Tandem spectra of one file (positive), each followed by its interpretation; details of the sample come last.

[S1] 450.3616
81.0701 = 24.7% C6H9+
95.0855 = 26.9% C7H11+
107.0856 = 18.8% C8H11+
109.1013 = 21.3% C8H13+
121.1015 = 17.6% C9H13+
133.1013 = 13.9% C10H13+
135.1171 = 22.3% C10H15+
147.1171 = 18.0% C11H15+
149.1328 = 13.8% C11H17+
159.1188 = 14.8%
161.1348 = 18.7%
175.1486 = 14.6% C13H19+
215.1794 = 19.3% C16H23+
218.1540 = 20.9% C14H20NO+
397.3104 = 85.2% C27H41O2+ loss of 2 H2O + NH3
398.3133 = 29.3%
415.3212 = 100.0% C27H43O3+ loss of H2O + NH3
416.3245 = 35.6%
Annotation?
Ion formula C27H48NO4+; adduct and structure open. Likely class: Steroids and steroid derivatives. Confidence 1.00. RT = 4.5 min

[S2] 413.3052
81.0709 = 20.8%
95.0855 = 28.7% C7H11+
97.1012 = 23.2%
107.0856 = 21.5% C8H11+
109.1013 = 21.6% C8H13+
119.0857 = 16.3% C9H11+
121.1013 = 15.9% C9H13+
133.1014 = 19.5% C10H13+
135.1170 = 14.8% C10H15+
145.1013 = 27.2% C11H13+
147.1169 = 19.9% C11H15+
159.1168 = 30.5% C12H15+
161.1325 = 19.8% C12H17+
173.1326 = 13.9% C13H17+
395.2948 = 46.7% C27H39O2+ loss of H2O
396.2981 = 17.9%
397.3101 = 72.8%
413.3051 = 100.0% C27H41O3+ (precursor)
Best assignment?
Level 3: related to the [M+H-2H2O]+ ion of Latimerol, CC(CCCC(CO)CO)C1CCC2C3C(O)CC4CC(O)CCC4(C)C3CC(O)C12C, with -H4 (-4.0313 Da). Ion formula C27H41O3+. The scaffold is a hypothesis. RT = 4.5 min

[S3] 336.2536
69.0701 = 23.6% C5H9+
81.0699 = 30.9% C6H9+
93.0700 = 25.4% C7H9+
95.0855 = 33.8% C7H11+
107.0857 = 23.6% C8H11+
109.1012 = 48.5% C8H13+
121.1013 = 29.0% C9H13+
123.1168 = 26.9% C9H15+
133.1014 = 22.7% C10H13+
147.1171 = 26.6% C11H15+
180.1024 = 36.4% C10H14NO2+
193.1227 = 25.2% C12H17O2+
255.2103 = 58.3% C19H27+ loss of CH7NO3
273.2207 = 100.0% C19H29O+ loss of CH5NO2
274.2239 = 25.6%
301.2155 = 76.6% C20H29O2+ loss of H2O + NH3
319.2344 = 98.5%
320.2370 = 26.4%
Which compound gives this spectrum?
Ion formula C20H34NO3+; adduct and structure open. Confidence 1.00. RT = 4.5 min

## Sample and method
Organism: Mus musculus
Instrument: Q-Exactive
Study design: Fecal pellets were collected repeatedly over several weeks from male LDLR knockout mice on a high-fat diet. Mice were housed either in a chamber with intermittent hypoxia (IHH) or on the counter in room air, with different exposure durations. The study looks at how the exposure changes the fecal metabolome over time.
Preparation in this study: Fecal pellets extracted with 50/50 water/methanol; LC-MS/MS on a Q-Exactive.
Setting: On counter
Medium: high-fat diet
Latitude and longitude as deposited: 32.84 N, 117.26 W
Treatment: room air control
Dose: 8 weeks
Material: feces
Extract: 50/50 water/methanol
Cage: 4
Genotype: LDLR knockout
Time: collection 3
Project: Mouse Fecal Metabolites
Accession: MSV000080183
